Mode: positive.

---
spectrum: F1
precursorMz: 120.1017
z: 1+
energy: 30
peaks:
  58.0652: 999  # C3H8N+ loss of C2H6O2
  74.0601: 29
  102.0550: 136
  102.0913: 108  # C5H12NO+ loss of H2O
  103.0628: 286
  120.1017: 459  # precursor
Interpretation: Ion C5H14NO2+, likely [M+H]+ of C5H13NO2; structure open.
Candidates for C5H13NO2 [M+H]+, with the chance of each: Methyldiethanolamine, CN(CCO)CCO: 0.14; something else: 0.86

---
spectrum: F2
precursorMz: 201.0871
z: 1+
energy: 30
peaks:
  60.0445: 62  # C2H6NO+
  60.0808: 29
  68.0495: 32
  70.0652: 999  # C4H8N+
  72.0444: 35
  83.0492: 124  # C5H7O+
  85.0285: 34
  86.0601: 35
  86.0965: 19
  88.0757: 27
  93.0699: 24
  100.0757: 924  # C5H10NO+
  102.0913: 20
  103.0542: 22
  109.0759: 25
  113.0709: 654  # C5H9N2O+ loss of C3H4O3
  114.0549: 669  # C5H8NO2+ loss of C3H5NO2
  115.0866: 219  # C5H11N2O+ loss of C3H2O3
  116.0705: 34
  121.0648: 164
  127.0582: 18
  130.0496: 20
  131.0853: 23
  142.0863: 788  # C7H12NO2+ loss of CHNO2
  145.1011: 67
  155.0814: 45  # C7H11N2O2+ loss of CH2O2
  157.0970: 18
  159.0764: 776  # C6H11N2O3+ loss of C2H2O
  159.1167: 41
  160.0757: 112
  172.0749: 21
  174.0910: 23
  183.0764: 107  # C8H11N2O3+ loss of H2O
  184.0757: 81
  186.0785: 55
  201.0879: 348  # precursor
Interpretation: The ion is C8H13N2O4+.

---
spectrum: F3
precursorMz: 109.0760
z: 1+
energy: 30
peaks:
  67.0543: 18  # C5H7+ loss of CH2N2
  68.0495: 79  # C4H6N+ loss of C2H3N
  81.0699: 15
  82.0652: 27  # C5H8N+ loss of HCN
  109.0760: 999  # precursor
Interpretation: The ion is C6H9N2+.

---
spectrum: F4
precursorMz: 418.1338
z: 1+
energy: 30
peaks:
  85.0284: 54  # C4H5O2+
  113.0233: 27
  139.0389: 84  # C7H7O3+
  141.0184: 31
  147.0440: 84  # C9H7O2+
  163.0388: 170  # C9H7O3+
  165.0546: 543  # C9H9O3+
  179.0703: 49  # C10H11O3+
  207.0650: 278  # C11H11O4+
  225.0756: 999  # C11H13O5+
  226.8484: 118
  383.0971: 25
  401.1078: 169  # C17H21O11+ loss of NH3
  418.1347: 89  # precursor
Interpretation: Ion C17H24NO11+, likely [M+NH4]+ of C17H20O11; structure open.

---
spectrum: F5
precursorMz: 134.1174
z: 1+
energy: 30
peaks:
  45.0334: 5  # C2H5O+ loss of C4H11NO
  56.0495: 9  # C3H6N+ loss of C3H10O2
  58.0651: 7  # C3H8N+ loss of C3H8O2
  60.0808: 6  # C3H10N+ loss of C3H6O2
  72.0808: 73  # C4H10N+ loss of C2H6O2
  74.0601: 89  # C3H8NO+ loss of C3H8O
  88.0393: 6
  88.0757: 7  # C4H10NO+ loss of C2H6O
  90.0914: 87  # C4H12NO+ loss of C2H4O
  98.0964: 7  # C6H12N+ loss of 2 H2O
  116.0707: 6
  116.1069: 17  # C6H14NO+ loss of H2O
  134.1174: 999  # precursor
Interpretation: The ion is C6H16NO2+. Class: Organonitrogen compounds.
Candidates, with the chance of each: bis(2-hydroxyethyl)-dimethylazanium, C[N+](C)(CCO)CCO as [M]+: 0.46; Ethyl diethanolamine, CCN(CCO)CCO as [M+H]+: 0.03; something else: 0.51

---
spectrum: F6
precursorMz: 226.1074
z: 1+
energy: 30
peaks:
  94.0651: 999  # C6H8N+
  95.0240: 10
  112.0505: 586
  133.0495: 13
  147.0553: 17
  190.0610: 58
  208.0715: 32
  226.1071: 128  # precursor
Interpretation: The ion is C11H16NO4+. Another ion of the same compound would help confirm this.

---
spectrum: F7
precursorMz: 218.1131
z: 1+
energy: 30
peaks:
  60.0446: 32  # C2H6NO+
  70.0652: 521  # C4H8N+
  84.0810: 17
  85.0285: 37
  90.0550: 17
  93.0700: 40
  100.0759: 20
  103.0544: 32
  113.0709: 489  # C5H9N2O+
  114.0549: 499  # C5H8NO2+
  115.0865: 191  # C5H11N2O+
  116.0706: 26
  120.0571: 32
  121.0647: 874
  128.0702: 30
  139.0866: 16  # C7H11N2O+ loss of CH5NO3
  143.1176: 19
  144.0808: 16
  155.0818: 33  # C7H11N2O2+ loss of CH5NO2
  157.0974: 83  # C7H13N2O2+ loss of CH3NO2
  159.0763: 665  # C6H11N2O3+ loss of C2H5NO
  172.0758: 26
  174.0912: 100
  175.0990: 20
  176.0704: 31
  176.1067: 17
  183.0763: 85  # C8H11N2O3+ loss of H2O + NH3
  185.0835: 20
  200.0703: 19
  200.1074: 30
  200.1278: 26
  201.0215: 407
  201.0869: 999  # C8H13N2O4+ loss of NH3
  218.1136: 134  # precursor
  218.1166: 176
Interpretation: Tentative: Acetylcitrulline (C8H15N3O4, [M+H]+), C(CNC(N)=O)CC(NC(C)=O)C(=O)O, or a close isomer. (Carboxylic acids and derivatives). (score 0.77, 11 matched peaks).

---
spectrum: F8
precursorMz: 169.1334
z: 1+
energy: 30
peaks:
  72.0444: 51  # C3H6NO+ loss of C6H11N
  84.0809: 25
  96.0638: 10
  100.0757: 999  # C5H10NO+ loss of C4H7N
  109.0760: 30
  110.0793: 71
  123.0552: 41
  127.1058: 14
  151.1058: 11
  169.1335: 310  # precursor
Interpretation: The ion is C9H17N2O+.
